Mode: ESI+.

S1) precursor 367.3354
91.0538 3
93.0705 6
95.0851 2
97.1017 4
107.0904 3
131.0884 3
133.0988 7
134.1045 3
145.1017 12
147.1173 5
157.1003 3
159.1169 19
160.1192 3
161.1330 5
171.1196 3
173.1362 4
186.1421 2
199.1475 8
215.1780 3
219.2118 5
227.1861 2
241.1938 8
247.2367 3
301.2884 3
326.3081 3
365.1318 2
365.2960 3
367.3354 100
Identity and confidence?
Ion formula C27H43+; adduct and structure open. Class: Steroids and steroid derivatives. RT = 8.0 min.
Peak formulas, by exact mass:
367.3354 C27H43+ precursor
301.2884 C22H37+ loss of C5H6
241.1938 C18H25+
219.2118 C16H27+
215.1780 C16H23+
199.1475 C15H19+
161.1330 C12H17+
159.1169 C12H15+
157.1003 C12H13+
147.1173 C11H15+
145.1017 C11H13+
97.1017 C7H13+
95.0851 C7H11+
93.0705 C7H9+
91.0538 C7H7+

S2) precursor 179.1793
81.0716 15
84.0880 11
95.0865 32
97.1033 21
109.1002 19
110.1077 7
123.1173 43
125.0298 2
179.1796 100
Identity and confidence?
Ion formula C13H23+; adduct and structure open. RT = 6.5 min.
Peak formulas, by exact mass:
179.1796 C13H23+ precursor
123.1173 C9H15+ loss of C4H8
109.1002 C8H13+ loss of C5H10
95.0865 C7H11+ loss of C6H12

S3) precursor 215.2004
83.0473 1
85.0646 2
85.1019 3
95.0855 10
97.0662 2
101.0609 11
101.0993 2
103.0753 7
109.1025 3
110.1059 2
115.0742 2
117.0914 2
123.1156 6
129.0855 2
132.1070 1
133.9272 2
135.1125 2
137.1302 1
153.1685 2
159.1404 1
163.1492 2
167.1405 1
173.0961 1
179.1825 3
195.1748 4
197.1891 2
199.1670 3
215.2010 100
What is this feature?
Ion formula C13H27O2+; adduct and structure open. RT = 6.6 min.
Peak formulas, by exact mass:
215.2010 C13H27O2+ precursor
197.1891 C13H25O+ loss of H2O
163.1492 C12H19+ loss of CH8O2
117.0914 C6H13O2+ loss of C7H14
115.0742 C6H11O2+
109.1025 C8H13+
103.0753 C5H11O2+
101.0609 C5H9O2+
95.0855 C7H11+
85.1019 C6H13+
85.0646 C5H9O+
Ranked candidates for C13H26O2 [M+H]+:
Undecyl acetate, CCCCCCCCCCCOC(C)=O: 23%
Methyl laurate, CCCCCCCCCCCC(=O)OC: 3%
other: 74%

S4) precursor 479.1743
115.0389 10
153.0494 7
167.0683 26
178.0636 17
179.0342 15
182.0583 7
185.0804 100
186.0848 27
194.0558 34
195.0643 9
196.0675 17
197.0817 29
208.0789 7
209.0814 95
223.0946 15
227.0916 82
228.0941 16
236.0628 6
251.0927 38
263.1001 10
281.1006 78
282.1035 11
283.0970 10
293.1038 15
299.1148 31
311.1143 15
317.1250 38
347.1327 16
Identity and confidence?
Formula C20H30O13, ion [M+H]+. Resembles Kelampayoside A (COc1cc(OC2OC(COC3OCC(O)(CO)C3O)C(O)C(O)C2O)cc(OC)c1OC) but not peak for peak; possibly an isomer. Class: Organic oxygen compounds > Organooxygen compounds. RT = 2.3 min.
Peak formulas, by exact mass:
311.1143 C15H19O7+
299.1148 C14H19O7+
281.1006 C14H17O6+
251.0927 C13H15O5+
227.0916 C11H15O5+
223.0946 C12H15O4+
209.0814 C11H13O4+
197.0817 C10H13O4+
195.0643 C10H11O4+
185.0804 C9H13O4+
179.0342 C9H7O4+
115.0389 C5H7O3+

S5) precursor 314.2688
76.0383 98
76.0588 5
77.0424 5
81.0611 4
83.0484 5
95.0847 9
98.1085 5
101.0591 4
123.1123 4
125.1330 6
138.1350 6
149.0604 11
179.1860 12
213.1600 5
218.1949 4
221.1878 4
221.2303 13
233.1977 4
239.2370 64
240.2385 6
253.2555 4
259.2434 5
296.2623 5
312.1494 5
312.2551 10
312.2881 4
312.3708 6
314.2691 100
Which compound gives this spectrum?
N-palmitoylglycine, CCCCCCCCCCCCCCCC(=O)NCC(=O)O or a close isomer (C18H35NO3, [M+H]+). Class: Carboxylic acids and derivatives. RT = 6.8 min.
Peak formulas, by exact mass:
314.2691 C18H36NO3+ precursor
239.2370 C16H31O+ loss of C2H5NO2
125.1330 C9H17+
101.0591 C5H9O2+
95.0847 C7H11+
83.0484 C5H7O+
76.0383 C2H6NO2+
Ranked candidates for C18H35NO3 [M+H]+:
N-palmitoylglycine, CCCCCCCCCCCCCCCC(=O)NCC(=O)O: 91%
other: 9%

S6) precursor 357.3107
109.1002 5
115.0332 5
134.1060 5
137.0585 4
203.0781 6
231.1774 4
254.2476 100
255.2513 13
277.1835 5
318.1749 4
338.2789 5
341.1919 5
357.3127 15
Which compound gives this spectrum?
Ion C20H41N2O3+, likely [M+H]+ of C20H40N2O3; structure open. RT = 5.0 min.
Peak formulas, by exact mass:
357.3127 C20H41N2O3+ precursor
254.2476 C16H32NO+
137.0585 C8H9O2+
109.1002 C8H13+
Ranked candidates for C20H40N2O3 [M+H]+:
carboxymethyl-dimethyl-[3-(tridecanoylamino)propyl]azanium, CCCCCCCCCCCCC(=O)NCCC[N+](C)(C)CC(=O)[O-]: 29%
other: 71%

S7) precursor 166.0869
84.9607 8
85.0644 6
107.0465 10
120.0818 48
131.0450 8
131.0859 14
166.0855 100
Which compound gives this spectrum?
Ion C9H12NO2+, likely [M+H]+ of C9H11NO2; structure open. RT = 0.8 min.
Peak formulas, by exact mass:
166.0855 C9H12NO2+ precursor
120.0818 C8H10N+ loss of CH2O2
85.0644 C5H9O+ loss of C4H3NO
Ranked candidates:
Phenylalanine, NC(Cc1ccccc1)C(=O)O as [M+H]+: 34%
Cinnamic acid, O=C(O)C=Cc1ccccc1 as [M+NH4]+: 4%
other: 62%

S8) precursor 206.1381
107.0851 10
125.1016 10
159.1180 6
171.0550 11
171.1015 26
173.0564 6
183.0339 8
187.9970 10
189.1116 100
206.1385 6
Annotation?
Ion C9H20NO4+, likely [M+NH4]+ of C9H16O4; structure open. RT = 3.1 min.
Peak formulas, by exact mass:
206.1385 C9H20NO4+ precursor
189.1116 C9H17O4+ loss of NH3
171.1015 C9H15O3+ loss of H2O + NH3
107.0851 C8H11+ loss of CH9NO4
Ranked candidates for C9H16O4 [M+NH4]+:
Azelaic acid, O=C(O)CCCCCCCC(=O)O: 28%
Communiol C, CCC(O)C1CC(CC(=O)O)CO1: 4%
other: 68%

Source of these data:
Organism: Homo sapiens
MS platform: maXis
Preparation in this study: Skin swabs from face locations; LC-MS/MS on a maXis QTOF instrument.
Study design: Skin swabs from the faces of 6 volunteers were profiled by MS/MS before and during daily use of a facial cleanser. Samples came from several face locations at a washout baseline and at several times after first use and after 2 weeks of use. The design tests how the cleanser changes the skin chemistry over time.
Material: facial skin swab
Time: day 14, 24 hours after use
Treatment: Colgate facial cleanser
Data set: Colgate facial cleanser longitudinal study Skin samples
